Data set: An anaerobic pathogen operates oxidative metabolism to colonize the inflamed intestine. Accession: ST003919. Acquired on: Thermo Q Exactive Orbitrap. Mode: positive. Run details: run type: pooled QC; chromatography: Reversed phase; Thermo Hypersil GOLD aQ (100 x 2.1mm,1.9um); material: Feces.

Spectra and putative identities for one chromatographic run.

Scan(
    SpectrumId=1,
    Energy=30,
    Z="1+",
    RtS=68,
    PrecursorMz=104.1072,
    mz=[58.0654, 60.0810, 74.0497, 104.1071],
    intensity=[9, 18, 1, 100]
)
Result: The ion is C5H14NO+. Estimated probability 1.00.
Peaks: m/z 58.0654 C3H8N+ (loss of C2H6O); m/z 60.0810 C3H10N+ (loss of C2H4O); m/z 104.1071 C5H14NO+ (precursor)

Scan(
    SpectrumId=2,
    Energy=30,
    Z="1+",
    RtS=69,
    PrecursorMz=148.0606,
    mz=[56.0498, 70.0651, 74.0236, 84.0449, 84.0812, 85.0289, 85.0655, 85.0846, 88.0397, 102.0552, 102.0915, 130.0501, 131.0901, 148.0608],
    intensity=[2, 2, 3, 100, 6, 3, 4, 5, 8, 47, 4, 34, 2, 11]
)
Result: [M+H]+, C5H9NO4, OC(=O)CCC(N)C(=O)O, glutamic acid [level 2].
Peaks: m/z 56.0498 C3H6N+ (loss of C2H4O4); m/z 84.0449 C4H6NO+ (loss of CH2O2 + H2O); m/z 85.0289 C4H5O2+ (loss of CH5NO2); m/z 102.0552 C4H8NO2+ (loss of CH2O2); m/z 130.0501 C5H8NO3+ (loss of H2O); m/z 148.0608 C5H10NO4+ (precursor)

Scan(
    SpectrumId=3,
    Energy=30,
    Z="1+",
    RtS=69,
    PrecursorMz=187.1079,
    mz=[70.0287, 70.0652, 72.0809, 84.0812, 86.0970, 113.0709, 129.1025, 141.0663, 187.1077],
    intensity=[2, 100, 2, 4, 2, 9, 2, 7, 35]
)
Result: Likely formula C8H14N2O3 ([M+H]+, ion C8H15N2O3+). Estimated probability 0.81.
Ranked candidates for C8H14N2O3 [M+H]+: H-pro-ala-oh, CC(NC(=O)C1CCCN1)C(=O)O (0.38); something else (0.62)
Peaks: m/z 70.0652 C4H8N+; m/z 113.0709 C5H9N2O+ (loss of C3H6O2); m/z 141.0663 C6H9N2O2+ (loss of C2H6O); m/z 187.1077 C8H15N2O3+ (precursor)

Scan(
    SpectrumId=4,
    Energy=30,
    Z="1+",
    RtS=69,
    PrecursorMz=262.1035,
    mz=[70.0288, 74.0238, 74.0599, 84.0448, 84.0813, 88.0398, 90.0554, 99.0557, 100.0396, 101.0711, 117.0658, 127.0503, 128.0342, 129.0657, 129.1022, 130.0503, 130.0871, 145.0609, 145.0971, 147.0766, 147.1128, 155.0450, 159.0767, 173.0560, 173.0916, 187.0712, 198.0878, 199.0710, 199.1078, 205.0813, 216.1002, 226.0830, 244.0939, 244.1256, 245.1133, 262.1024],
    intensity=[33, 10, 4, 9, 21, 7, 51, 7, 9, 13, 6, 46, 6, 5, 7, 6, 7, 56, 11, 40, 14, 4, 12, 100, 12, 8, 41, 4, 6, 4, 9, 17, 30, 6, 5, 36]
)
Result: Likely formula C9H15N3O6 ([M+H]+, ion C9H16N3O6+). Estimated probability 0.99.
Ranked candidates for C9H15N3O6 [M+H]+: CC(NC(=O)CNC(=O)CC(N)C(=O)O)C(=O)O (in silico) (0.07); Asp-Gly-Ala, CC(NC(=O)CNC(=O)C(N)CC(=O)O)C(=O)O (0.05); something else (0.88)
Peaks: m/z 70.0288 C3H4NO+; m/z 74.0238 C2H4NO2+; m/z 74.0599 C3H8NO+; m/z 84.0448 C4H6NO+; m/z 84.0813 C5H10N+; m/z 88.0398 C3H6NO2+; m/z 90.0554 C3H8NO2+; m/z 99.0557 C4H7N2O+; m/z 100.0396 C4H6NO2+; m/z 101.0711 C4H9N2O+; m/z 117.0658 C4H9N2O2+; m/z 127.0503 C5H7N2O2+; m/z 128.0342 C5H6NO3+; m/z 129.0657 C5H9N2O2+; m/z 129.1022 C6H13N2O+; m/z 130.0503 C5H8NO3+; m/z 130.0871 C6H12NO2+; m/z 145.0609 C5H9N2O3+; m/z 145.0971 C6H13N2O2+; m/z 147.0766 C5H11N2O3+; m/z 147.1128 C6H15N2O2+; m/z 159.0767 C6H11N2O3+; m/z 173.0560 C6H9N2O4+ (loss of C3H7NO2); m/z 173.0916 C7H13N2O3+ (loss of C2H3NO3); m/z 187.0712 C7H11N2O4+ (loss of C2H5NO2); m/z 198.0878 C8H12N3O3+ (loss of CH2O2 + H2O); m/z 199.0710 C8H11N2O4+ (loss of CH5NO2); m/z 226.0830 C9H12N3O4+ (loss of 2 H2O); m/z 244.0939 C9H14N3O5+ (loss of H2O); m/z 262.1024 C9H16N3O6+ (precursor)

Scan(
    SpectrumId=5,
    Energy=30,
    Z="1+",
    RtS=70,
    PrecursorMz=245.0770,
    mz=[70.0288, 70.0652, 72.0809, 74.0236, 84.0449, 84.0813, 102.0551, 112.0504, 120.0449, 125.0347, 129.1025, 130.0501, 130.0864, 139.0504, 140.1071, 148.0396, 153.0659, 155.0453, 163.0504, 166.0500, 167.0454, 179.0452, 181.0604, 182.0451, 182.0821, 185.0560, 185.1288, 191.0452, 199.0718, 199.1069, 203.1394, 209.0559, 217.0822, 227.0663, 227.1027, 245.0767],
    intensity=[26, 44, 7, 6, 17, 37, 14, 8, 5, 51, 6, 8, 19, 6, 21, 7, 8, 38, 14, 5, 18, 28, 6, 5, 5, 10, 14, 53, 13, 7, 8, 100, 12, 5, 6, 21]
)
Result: The ion is C9H13N2O6+. May be an in-source fragment. Estimated probability 1.00.
Peaks: m/z 70.0288 C3H4NO+; m/z 70.0652 C4H8N+; m/z 72.0809 C4H10N+; m/z 74.0236 C2H4NO2+; m/z 84.0449 C4H6NO+; m/z 84.0813 C5H10N+; m/z 102.0551 C4H8NO2+; m/z 120.0449 C7H6NO+; m/z 125.0347 C5H5N2O2+; m/z 129.1025 C6H13N2O+; m/z 130.0501 C5H8NO3+; m/z 130.0864 C6H12NO2+; m/z 139.0504 C6H7N2O2+; m/z 148.0396 C8H6NO2+ (loss of CH7NO4); m/z 153.0659 C7H9N2O2+ (loss of C2H4O4); m/z 155.0453 C6H7N2O3+ (loss of C3H6O3); m/z 163.0504 C8H7N2O2+ (loss of CH6O4); m/z 166.0500 C8H8NO3+ (loss of CH5NO3); m/z 167.0454 C7H7N2O3+ (loss of C2H6O3); m/z 179.0452 C8H7N2O3+ (loss of CH6O3); m/z 181.0604 C8H9N2O3+ (loss of CH2O2 + H2O); m/z 182.0451 C8H8NO4+ (loss of CH5NO2); m/z 185.0560 C7H9N2O4+ (loss of C2H4O2); m/z 191.0452 C9H7N2O3+ (loss of 3 H2O); m/z 199.0718 C8H11N2O4+ (loss of CH2O2); m/z 209.0559 C9H9N2O4+ (loss of 2 H2O); m/z 217.0822 C8H13N2O5+ (loss of CO); m/z 227.0663 C9H11N2O5+ (loss of H2O); m/z 245.0767 C9H13N2O6+ (precursor)

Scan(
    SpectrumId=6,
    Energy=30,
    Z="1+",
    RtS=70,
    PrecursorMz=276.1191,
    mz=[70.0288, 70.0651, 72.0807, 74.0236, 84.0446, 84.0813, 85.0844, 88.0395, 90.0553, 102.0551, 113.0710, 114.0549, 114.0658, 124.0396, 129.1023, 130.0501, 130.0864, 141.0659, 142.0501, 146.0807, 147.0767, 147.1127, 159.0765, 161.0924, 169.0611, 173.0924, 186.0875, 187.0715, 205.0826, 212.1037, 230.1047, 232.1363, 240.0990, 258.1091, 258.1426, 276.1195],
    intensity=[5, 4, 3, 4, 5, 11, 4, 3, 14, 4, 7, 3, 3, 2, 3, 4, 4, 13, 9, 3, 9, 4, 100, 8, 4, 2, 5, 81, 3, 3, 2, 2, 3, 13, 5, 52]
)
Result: Likely formula C10H17N3O6 ([M+H]+, ion C10H18N3O6+). Estimated probability 0.97.
Peaks: m/z 70.0288 C3H4NO+; m/z 70.0651 C4H8N+; m/z 74.0236 C2H4NO2+; m/z 84.0446 C4H6NO+; m/z 84.0813 C5H10N+; m/z 90.0553 C3H8NO2+; m/z 102.0551 C4H8NO2+; m/z 113.0710 C5H9N2O+; m/z 130.0864 C6H12NO2+; m/z 141.0659 C6H9N2O2+; m/z 142.0501 C6H8NO3+; m/z 147.0767 C5H11N2O3+; m/z 159.0765 C6H11N2O3+; m/z 161.0924 C6H13N2O3+; m/z 186.0875 C7H12N3O3+ (loss of C3H6O3); m/z 187.0715 C7H11N2O4+ (loss of C3H7NO2); m/z 258.1091 C10H16N3O5+ (loss of H2O); m/z 276.1195 C10H18N3O6+ (precursor)

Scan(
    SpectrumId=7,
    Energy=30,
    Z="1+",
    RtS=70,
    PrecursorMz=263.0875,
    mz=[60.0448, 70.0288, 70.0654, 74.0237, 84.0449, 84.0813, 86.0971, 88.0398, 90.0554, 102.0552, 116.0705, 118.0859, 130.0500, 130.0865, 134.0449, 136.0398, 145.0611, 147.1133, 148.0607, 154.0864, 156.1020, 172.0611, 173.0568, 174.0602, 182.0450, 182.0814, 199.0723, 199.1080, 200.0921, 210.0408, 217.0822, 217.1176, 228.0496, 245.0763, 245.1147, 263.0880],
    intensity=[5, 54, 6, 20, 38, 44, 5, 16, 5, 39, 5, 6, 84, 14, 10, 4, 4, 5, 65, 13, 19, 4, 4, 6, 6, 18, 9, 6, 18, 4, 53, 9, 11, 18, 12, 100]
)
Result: The ion is C9H15N2O7+. Estimated probability 1.00.
Peaks: m/z 60.0448 C2H6NO+; m/z 70.0288 C3H4NO+; m/z 70.0654 C4H8N+; m/z 74.0237 C2H4NO2+; m/z 84.0449 C4H6NO+; m/z 84.0813 C5H10N+; m/z 86.0971 C5H12N+; m/z 88.0398 C3H6NO2+; m/z 90.0554 C3H8NO2+; m/z 102.0552 C4H8NO2+; m/z 116.0705 C5H10NO2+; m/z 118.0859 C5H12NO2+; m/z 130.0500 C5H8NO3+; m/z 130.0865 C6H12NO2+; m/z 134.0449 C4H8NO4+; m/z 136.0398 C7H6NO2+; m/z 145.0611 C5H9N2O3+; m/z 147.1133 C6H15N2O2+; m/z 148.0607 C5H10NO4+; m/z 154.0864 C8H12NO2+; m/z 156.1020 C8H14NO2+; m/z 172.0611 C7H10NO4+ (loss of C2H5NO3); m/z 173.0568 C6H9N2O4+ (loss of C3H6O3); m/z 182.0450 C8H8NO4+ (loss of CH7NO3); m/z 199.0723 C8H11N2O4+ (loss of CH2O2 + H2O); m/z 210.0408 C9H8NO5+ (loss of 2 H2O + NH3); m/z 217.0822 C8H13N2O5+ (loss of CH2O2); m/z 228.0496 C9H10NO6+ (loss of H2O + NH3); m/z 245.0763 C9H13N2O6+ (loss of H2O); m/z 263.0880 C9H15N2O7+ (precursor)

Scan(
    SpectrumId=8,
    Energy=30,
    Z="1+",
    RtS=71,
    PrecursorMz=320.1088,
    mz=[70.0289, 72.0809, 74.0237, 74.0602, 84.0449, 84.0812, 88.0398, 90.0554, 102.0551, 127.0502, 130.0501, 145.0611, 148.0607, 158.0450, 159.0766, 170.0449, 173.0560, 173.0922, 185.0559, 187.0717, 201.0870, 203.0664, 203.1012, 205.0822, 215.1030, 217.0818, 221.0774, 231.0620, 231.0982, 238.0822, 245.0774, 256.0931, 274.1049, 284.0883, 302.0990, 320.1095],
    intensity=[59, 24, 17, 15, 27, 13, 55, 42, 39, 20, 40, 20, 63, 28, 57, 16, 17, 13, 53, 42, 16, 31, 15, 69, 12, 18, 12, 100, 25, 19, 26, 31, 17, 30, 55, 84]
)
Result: Likely formula C11H17N3O8 ([M+H]+, ion C11H18N3O8+). Estimated probability 1.00.
Peaks: m/z 70.0289 C3H4NO+; m/z 72.0809 C4H10N+; m/z 74.0237 C2H4NO2+; m/z 74.0602 C3H8NO+; m/z 84.0449 C4H6NO+; m/z 84.0812 C5H10N+; m/z 88.0398 C3H6NO2+; m/z 90.0554 C3H8NO2+; m/z 102.0551 C4H8NO2+; m/z 127.0502 C5H7N2O2+; m/z 130.0501 C5H8NO3+; m/z 145.0611 C5H9N2O3+; m/z 148.0607 C5H10NO4+; m/z 158.0450 C6H8NO4+; m/z 159.0766 C6H11N2O3+; m/z 170.0449 C7H8NO4+; m/z 173.0560 C6H9N2O4+; m/z 173.0922 C7H13N2O3+; m/z 185.0559 C7H9N2O4+; m/z 187.0717 C7H11N2O4+; m/z 201.0870 C8H13N2O4+; m/z 203.0664 C7H11N2O5+; m/z 205.0822 C7H13N2O5+; m/z 215.1030 C9H15N2O4+; m/z 217.0818 C8H13N2O5+; m/z 221.0774 C7H13N2O6+ (loss of C4H5NO2); m/z 231.0620 C8H11N2O6+ (loss of C3H7NO2); m/z 231.0982 C9H15N2O5+ (loss of C2H3NO3); m/z 238.0822 C10H12N3O4+ (loss of CH6O4); m/z 245.0774 C9H13N2O6+ (loss of C2H5NO2); m/z 256.0931 C10H14N3O5+ (loss of CH2O2 + H2O); m/z 284.0883 C11H14N3O6+ (loss of 2 H2O); m/z 302.0990 C11H16N3O7+ (loss of H2O); m/z 320.1095 C11H18N3O8+ (precursor)

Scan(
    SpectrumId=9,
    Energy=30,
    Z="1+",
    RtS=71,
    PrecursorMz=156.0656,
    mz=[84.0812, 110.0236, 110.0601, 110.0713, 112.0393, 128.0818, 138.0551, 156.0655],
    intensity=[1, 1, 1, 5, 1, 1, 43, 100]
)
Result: The ion is C7H10NO3+. Estimated probability 1.00.
Peaks: m/z 138.0551 C7H8NO2+ (loss of H2O); m/z 156.0655 C7H10NO3+ (precursor)

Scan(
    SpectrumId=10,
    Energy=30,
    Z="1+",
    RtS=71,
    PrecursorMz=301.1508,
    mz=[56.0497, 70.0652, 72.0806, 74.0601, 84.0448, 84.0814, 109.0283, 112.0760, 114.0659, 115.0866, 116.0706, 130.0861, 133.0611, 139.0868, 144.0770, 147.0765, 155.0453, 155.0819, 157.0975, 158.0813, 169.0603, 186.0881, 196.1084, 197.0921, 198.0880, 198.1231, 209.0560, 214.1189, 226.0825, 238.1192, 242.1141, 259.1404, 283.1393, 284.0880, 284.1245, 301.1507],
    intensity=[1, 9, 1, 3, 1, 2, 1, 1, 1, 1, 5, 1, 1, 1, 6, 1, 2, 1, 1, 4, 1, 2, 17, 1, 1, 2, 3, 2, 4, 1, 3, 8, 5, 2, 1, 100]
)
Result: Likely formula C12H20N4O5 ([M+H]+, ion C12H21N4O5+). Estimated probability 0.87.
Ranked candidates for C12H20N4O5 [M+H]+: CC(=O)NC(CCCN=C1NC(=O)C(C)(CO)N1)C(=O)O (in silico) (0.15); something else (0.85)
Peaks: m/z 56.0497 C3H6N+; m/z 70.0652 C4H8N+; m/z 72.0806 C4H10N+; m/z 74.0601 C3H8NO+; m/z 84.0448 C4H6NO+; m/z 84.0814 C5H10N+; m/z 109.0283 C6H5O2+; m/z 112.0760 C6H10NO+; m/z 114.0659 C4H8N3O+; m/z 115.0866 C5H11N2O+; m/z 116.0706 C5H10NO2+; m/z 130.0861 C6H12NO2+; m/z 133.0611 C4H9N2O3+; m/z 139.0868 C7H11N2O+; m/z 144.0770 C5H10N3O2+; m/z 147.0765 C5H11N2O3+; m/z 155.0453 C6H7N2O3+; m/z 155.0819 C7H11N2O2+; m/z 157.0975 C7H13N2O2+; m/z 158.0813 C7H12NO3+; m/z 169.0603 C7H9N2O3+; m/z 186.0881 C7H12N3O3+; m/z 196.1084 C9H14N3O2+; m/z 197.0921 C9H13N2O3+; m/z 198.0880 C8H12N3O3+; m/z 198.1231 C9H16N3O2+; m/z 209.0560 C9H9N2O4+ (loss of C3H12N2O); m/z 214.1189 C9H16N3O3+ (loss of C3H5NO2); m/z 226.0825 C9H12N3O4+ (loss of C3H9NO); m/z 238.1192 C11H16N3O3+ (loss of CH5NO2); m/z 242.1141 C10H16N3O4+ (loss of C2H5NO); m/z 259.1404 C10H19N4O4+ (loss of C2H2O); m/z 284.1245 C12H18N3O5+ (loss of NH3); m/z 301.1507 C12H21N4O5+ (precursor)

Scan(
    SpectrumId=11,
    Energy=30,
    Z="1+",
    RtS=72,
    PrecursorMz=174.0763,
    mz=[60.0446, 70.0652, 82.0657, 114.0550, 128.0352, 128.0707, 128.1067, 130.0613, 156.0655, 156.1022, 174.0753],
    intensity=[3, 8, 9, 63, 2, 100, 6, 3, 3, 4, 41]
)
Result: Likely formula C7H11NO4 ([M+H]+, ion C7H12NO4+). Estimated probability 0.87.
Peaks: m/z 70.0652 C4H8N+; m/z 82.0657 C5H8N+ (loss of C2H4O4); m/z 114.0550 C5H8NO2+ (loss of C2H4O2); m/z 128.0707 C6H10NO2+ (loss of CH2O2); m/z 174.0753 C7H12NO4+ (precursor)

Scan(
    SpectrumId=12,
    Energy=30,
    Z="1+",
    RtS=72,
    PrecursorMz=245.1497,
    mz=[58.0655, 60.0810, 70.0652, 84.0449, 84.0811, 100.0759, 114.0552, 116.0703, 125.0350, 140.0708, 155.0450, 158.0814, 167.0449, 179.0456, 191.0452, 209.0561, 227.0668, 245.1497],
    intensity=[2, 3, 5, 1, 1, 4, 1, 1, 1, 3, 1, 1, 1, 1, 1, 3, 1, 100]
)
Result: The ion is C11H21N2O4+. Estimated probability 0.97.
Peaks: m/z 58.0655 C3H8N+; m/z 60.0810 C3H10N+; m/z 70.0652 C4H8N+; m/z 84.0449 C4H6NO+; m/z 84.0811 C5H10N+; m/z 100.0759 C5H10NO+; m/z 114.0552 C5H8NO2+; m/z 116.0703 C5H10NO2+; m/z 125.0350 C5H5N2O2+; m/z 140.0708 C7H10NO2+; m/z 158.0814 C7H12NO3+ (loss of C4H9NO); m/z 245.1497 C11H21N2O4+ (precursor)

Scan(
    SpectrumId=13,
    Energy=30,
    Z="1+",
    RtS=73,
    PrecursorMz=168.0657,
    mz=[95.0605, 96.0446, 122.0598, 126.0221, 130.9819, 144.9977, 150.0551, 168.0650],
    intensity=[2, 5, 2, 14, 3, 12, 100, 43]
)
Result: The ion is C8H10NO3+. Estimated probability 0.99.
Peaks: m/z 96.0446 C5H6NO+ (loss of C3H4O2); m/z 150.0551 C8H8NO2+ (loss of H2O); m/z 168.0650 C8H10NO3+ (precursor)

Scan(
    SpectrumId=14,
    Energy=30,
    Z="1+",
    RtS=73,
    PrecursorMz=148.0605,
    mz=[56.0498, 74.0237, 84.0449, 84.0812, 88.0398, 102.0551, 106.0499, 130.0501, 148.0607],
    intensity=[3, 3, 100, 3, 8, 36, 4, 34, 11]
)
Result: Level 2: glutamic acid | C5H9NO4 | [M+H]+ | OC(=O)C(N)CCC(=O)O Co-elutes with 8, which gives this ion as a fragment: possibly formed in the source.
Peaks: m/z 56.0498 C3H6N+ (loss of C2H4O4); m/z 84.0449 C4H6NO+ (loss of CH2O2 + H2O); m/z 102.0551 C4H8NO2+ (loss of CH2O2); m/z 130.0501 C5H8NO3+ (loss of H2O); m/z 148.0607 C5H10NO4+ (precursor)

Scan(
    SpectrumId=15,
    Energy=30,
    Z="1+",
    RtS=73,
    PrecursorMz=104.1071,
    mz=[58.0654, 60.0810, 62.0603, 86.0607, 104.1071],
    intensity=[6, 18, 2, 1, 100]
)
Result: Choline, C[N+](C)(C)CCO; C5H14NO, [M]+. No standard was run. Estimated probability 0.93.
Ranked candidates for C5H14NO [M]+: Choline, C[N+](C)(C)CCO (0.93); something else (0.07)
Peaks: m/z 58.0654 C3H8N+ dimethyliminium; m/z 60.0810 C3H10N+ protonated trimethylamine; m/z 62.0603 C2H8NO+ (loss of C3H6); m/z 104.1071 C5H14NO+ (precursor)

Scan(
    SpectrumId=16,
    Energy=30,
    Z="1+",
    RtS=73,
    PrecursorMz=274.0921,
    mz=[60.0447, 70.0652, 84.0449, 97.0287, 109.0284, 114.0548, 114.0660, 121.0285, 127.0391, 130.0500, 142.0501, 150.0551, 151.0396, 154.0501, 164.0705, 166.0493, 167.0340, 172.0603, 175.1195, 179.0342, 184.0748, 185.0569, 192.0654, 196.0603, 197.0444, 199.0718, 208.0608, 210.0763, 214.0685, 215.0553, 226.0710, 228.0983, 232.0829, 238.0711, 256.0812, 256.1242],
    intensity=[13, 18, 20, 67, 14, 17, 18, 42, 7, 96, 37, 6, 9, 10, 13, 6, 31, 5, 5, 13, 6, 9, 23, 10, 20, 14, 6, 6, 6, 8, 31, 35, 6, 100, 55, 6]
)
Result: No annotation.

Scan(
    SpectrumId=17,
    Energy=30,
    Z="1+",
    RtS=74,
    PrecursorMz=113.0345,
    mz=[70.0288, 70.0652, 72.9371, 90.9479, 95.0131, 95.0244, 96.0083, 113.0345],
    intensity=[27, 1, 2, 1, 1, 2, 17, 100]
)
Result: [M+H]+ of Uracil (C4H4N2O2); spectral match. O=c1cc[nH]c(=O)[nH]1.
Peaks: m/z 70.0288 C3H4NO+ (loss of HNCO); m/z 95.0244 C4H3N2O+ (loss of H2O); m/z 96.0083 C4H2NO2+ (loss of NH3); m/z 113.0345 C4H5N2O2+ (precursor)

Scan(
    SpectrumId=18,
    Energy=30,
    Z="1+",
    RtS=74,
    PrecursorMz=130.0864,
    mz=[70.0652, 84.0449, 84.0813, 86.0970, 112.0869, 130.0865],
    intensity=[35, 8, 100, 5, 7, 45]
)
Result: The ion is C6H12NO2+. Likely class: Carboxylic acids and derivatives. Estimated probability 1.00.
Peaks: m/z 70.0652 C4H8N+ (loss of C2H4O2); m/z 84.0449 C4H6NO+ (loss of C2H6O); m/z 84.0813 C5H10N+ (loss of CH2O2); m/z 86.0970 C5H12N+ (loss of CO2); m/z 130.0865 C6H12NO2+ (precursor)
